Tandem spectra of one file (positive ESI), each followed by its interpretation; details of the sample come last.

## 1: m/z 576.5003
137.1325|35  173.1340|31  261.2213|31  279.2321|780 [C18H31O2+]  375.3274|35  447.3472|57 [C28H47O4+]  523.4546|44 [C36H59O2+]  541.4655|126 [C36H61O3+]  559.4733|999 [C36H63O4+]  576.4999|772 [C36H66NO4+ (precursor)]
ID: C36H66NO4+; most likely C36H62O4 as [M+NH4]+. No structure assigned. Class: Fatty Acyls. RT 4.0 min.

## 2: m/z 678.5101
184.0731|515 [C5H15NO4P+]  185.0754|16  678.5084|999 [C36H73NO8P+ (precursor)]
ID: PC 28:0, C36H72NO8P, [M+H]+; phosphatidylcholine by its class-specific fragments. RT 5.4 min.

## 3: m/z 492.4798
236.2366|419 [C16H30N+]  252.2664|37  254.2474|72 [C16H32NO+]  264.2693|294 [C18H34N+]  307.1099|56  363.1700|135  419.2324|76  474.4673|108 [C32H60NO+]  475.2991|113  492.4786|999 [C32H62NO2+ (precursor)]
ID: ceramide; Cer 32:1;O2; C32H63NO3; [M+H-H2O]+. Sum composition; the individual chains are not resolved. RT 5.2 min.

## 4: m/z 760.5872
177.1269|9  184.0724|245 [C5H15NO4P+]  185.0766|19  186.0765|15  219.1743|44 [C15H23O+]  220.1785|20  742.4556|8  742.5438|30  742.5704|8  760.5856|999 [C42H83NO8P+ (precursor)]
ID: Level 3: PC 34:1 | C42H82NO8P | [M+H]+. Only the total of carbons and double bonds is known. RT 4.4 min.

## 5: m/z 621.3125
223.0512|39  271.2061|26 [C19H27O+]  279.1153|33  335.1777|39  377.0912|16 [C15H23O7P2+]  433.1552|21 [C19H31O7P2+]  453.1238|55 [C21H27O7P2+]  509.1871|173 [C25H35O7P2+]  565.2501|112 [C29H43O7P2+]  621.3131|999 [C33H51O7P2+ (precursor)]
ID: C33H51O7P2+; most likely C33H50O7P2 as [M+H]+. No structure assigned. Class: Benzene and substituted derivatives. RT 4.6 min.
Structure candidates for C33H50O7P2 [M+H]+, most likely first: CC(C)(C)c1ccc(OP2OCC3(CO2)COP(=O)(Oc2ccc(C(C)(C)C)cc2C(C)(C)C)OC3)c(C(C)(C)C)c1: 0.30; CC(C)(C)c1ccc(OP2(=O)OCC3(CO2)COP(=O)(c2ccc(C(C)(C)C)cc2C(C)(C)C)OC3)c(C(C)(C)C)c1 (in silico): 0.04; not listed: 0.66

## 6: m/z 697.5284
146.9820|21  474.4686|13  514.4612|369  638.4540|595 [C34H66NNaO6P+]  695.2851|14  697.5270|999 [C37H75N2NaO6P+ (precursor)]
ID: [M+Na]+ of SM 32:1;O2, C37H75N2O6P. RT 5.2 min.

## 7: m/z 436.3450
57.0743|26  113.1330|56 [C8H17+]  149.0229|937 [C8H5O3+]  167.0353|170  261.1475|87  279.1592|152 [C16H23O4+]  391.2841|753 [C24H39O4+]  395.1338|30  418.3712|58  436.3429|999 [C26H46NO4+ (precursor)]
ID: C26H46NO4+; most likely C26H42O4 as [M+NH4]+. No structure assigned. Class: Benzene and substituted derivatives. RT 4.1 min.

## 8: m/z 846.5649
184.0732|15  645.4920|6  661.4864|8  663.4949|123  787.4913|210 [C43H73NaO9P+]  828.5327|7  828.5559|10 [C46H80NNaO8P+]  828.5981|19  843.8262|6  846.5629|999 [C46H82NNaO9P+ (precursor)]
ID: [M+Na]+ of PC 38:5;O, C46H82NO9P. RT 4.7 min.

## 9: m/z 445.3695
139.0755|142 [C8H11O2+]  163.1476|41 [C12H19+]  165.0583|35  165.0892|33  193.0855|39 [C11H13O3+]  289.2902|83 [C21H37+]  307.2997|111 [C21H39O+]  417.3740|64 [C28H49O2+]  427.3559|84 [C29H47O2+]  445.3687|999 [C29H49O3+ (precursor)]
ID: Ion formula C29H49O3+; adduct and structure open. RT 5.1 min.

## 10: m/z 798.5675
149.0228|66 [C8H5O3+]  167.0327|23  184.0729|275 [C5H15NO4P+]  279.1592|30  391.2845|298 [C24H39O4+]  780.5560|999 [C44H79NO8P+]  798.5656|652 [C44H81NO9P+ (precursor)]
ID: C44H81NO9P+; most likely C44H80NO9P as [M+H]+. No structure assigned. Class: Glycerophospholipids. RT 4.1 min.

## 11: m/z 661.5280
124.9999|12  184.0734|597 [C5H15NO4P+]  601.4518|14  643.5195|17  661.5307|999 [C36H74N2O6P+ (precursor)]
ID: sphingomyelin; SM 31:1;O2; C36H73N2O6P; [M+H]+. Only the total of carbons and double bonds is known. RT 4.9 min.

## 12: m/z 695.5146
146.9810|8  472.4515|6  512.4446|240  580.5403|10  636.4383|300 [C34H64NNaO6P+]  693.2735|7  695.5124|999 [C37H73N2NaO6P+ (precursor)]
ID: C37H73N2NaO6P+; most likely C37H73N2O6P as [M+Na]+. No structure assigned. Class: Sphingolipids. RT 4.5 min.

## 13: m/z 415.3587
119.0866|94 [C9H11+]  123.0794|50 [C8H11O+]  149.0961|67 [C10H13O+]  151.0752|559 [C9H11O2+]  165.0893|65  177.0892|211  191.1061|308 [C12H15O2+]  205.1199|184  398.3819|57  415.3577|999 [C28H47O2+ (precursor)]
ID: Ion formula C28H47O2+; adduct and structure open. RT 5.1 min.
Structure candidates for C28H46O2 [M+H]+, most likely first: CC(C)=CCCC(C)CCCC(C)CCCC1(C)CCc2cc(O)c(C)c(C)c2O1: 0.15; CC(C)=CCCC(C)CCCC(C)CCCC1(C)CCc2c(C)c(O)cc(C)c2O1: 0.07; not listed: 0.78

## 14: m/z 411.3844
57.0723|38  67.0558|159  71.0885|30  81.0703|31  109.1009|999 [C8H13+]  127.1115|260 [C8H15O+]  267.2685|54 [C18H35O+]  375.3600|26  393.3749|294 [C26H49O2+]  411.3814|960 [C26H51O3+ (precursor)]
ID: Ion formula C26H51O3+; adduct and structure open. Class: Fatty Acyls. RT 4.6 min.

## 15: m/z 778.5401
184.0723|210 [C5H15NO4P+]  186.0759|7  573.4918|8  595.4673|9  637.4684|11  680.5465|16  719.4663|28 [C41H68O8P+]  760.5673|105  776.0760|7  778.5407|999 [C44H77NO8P+ (precursor)]
ID: C44H77NO8P+; most likely C44H76NO8P as [M+H]+. No structure assigned. Class: Glycerophospholipids. RT 4.5 min.

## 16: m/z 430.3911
98.0963|9 [C6H12N+]  114.0901|7  116.1079|7 [C6H14NO+]  156.1381|47 [C9H18NO+]  174.1486|166 [C9H20NO2+]  297.2789|141 [C19H37O2+]  311.2956|23 [C20H39O2+]  412.3777|11 [C25H50NO3+]  413.3663|6  430.3900|999 [C25H52NO4+ (precursor)]
ID: C25H52NO4+; most likely C25H51NO4 as [M+H]+. No structure assigned. Class: Fatty Acyls. RT 4.3 min.
Structure candidates for C25H51NO4 [M+H]+, most likely first: CCCCCCCCCCCCCCCC(=O)OC(C)CN(CC(C)O)CC(C)O (in silico): 0.17; not listed: 0.83

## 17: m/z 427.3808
69.0714|46  71.0874|56  121.1019|74 [C9H13+]  139.1114|295 [C9H15O+]  185.1169|999 [C10H17O3+]  203.1279|224 [C10H19O4+]  297.2430|145 [C18H33O3+]  315.2530|298 [C18H35O4+]  363.3246|40 [C24H43O2+]  427.3776|815 [C26H51O4+ (precursor)]
ID: C26H51O4+; most likely C26H50O4 as [M+H]+. No structure assigned. Class: Fatty Acyls. RT 5.5 min.
Structure candidates for C26H50O4 [M+H]+, most likely first: Dioctyl sebacate, CCCCCCCCOC(=O)CCCCCCCCC(=O)OCCCCCCCC: 0.30; bis (2ethylhexyl) sebacate, CCCCC(CC)COC(=O)CCCCCCCCC(=O)OCC(CC)CCCC: 0.14; bis(6-methylheptyl) decanedioate, CC(C)CCCCCOC(=O)CCCCCCCCC(=O)OCCCCCC(C)C: 0.04; not listed: 0.52

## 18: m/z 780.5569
184.0728|204 [C5H15NO4P+]  344.0880|5  562.2582|7  597.4868|17  721.4669|10  780.5556|999 [C44H79NO8P+ (precursor)]
ID: Level 3: PC 36:5 | C44H78NO8P | [M+H]+. RT 4.1 min.

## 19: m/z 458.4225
98.0958|8 [C6H12N+]  116.1074|5  156.1378|33 [C9H18NO+]  174.1489|107 [C9H20NO2+]  325.3104|152 [C21H41O2+]  440.4106|5  441.3928|6 [C27H53O4+]  458.4207|999 [C27H56NO4+ (precursor)]
ID: C27H56NO4+; most likely C27H55NO4 as [M+H]+. No structure assigned. Class: Fatty Acyls. RT 5.1 min.
Structure candidates for C27H55NO4 [M+H]+, most likely first: CCCCCCCCCCCCCCCCCC(=O)OC(C)CN(CC(C)O)CC(C)O (in silico): 0.10; not listed: 0.90

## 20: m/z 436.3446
71.0866|38 [C5H11+]  149.0235|447 [C8H5O3+]  167.0336|94 [C8H7O4+]  279.1592|63 [C16H23O4+]  363.1686|43  391.2828|284 [C24H39O4+]  395.1019|45  404.3611|76  419.3255|139  436.3454|999 [C26H46NO4+ (precursor)]
ID: C26H46NO4+; most likely C26H42O4 as [M+NH4]+. No structure assigned. Class: Benzene and substituted derivatives. RT 5.0 min.

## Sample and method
Study design: Pregnant sheep were exposed to three doses of bisphenol A (BPA) during gestation, and plasma lipid profiles were compared with untreated controls. The aim is to test whether gestational BPA exposure alters circulating free fatty acids and causes dyslipidemia.
Run type: pooled QC
Title: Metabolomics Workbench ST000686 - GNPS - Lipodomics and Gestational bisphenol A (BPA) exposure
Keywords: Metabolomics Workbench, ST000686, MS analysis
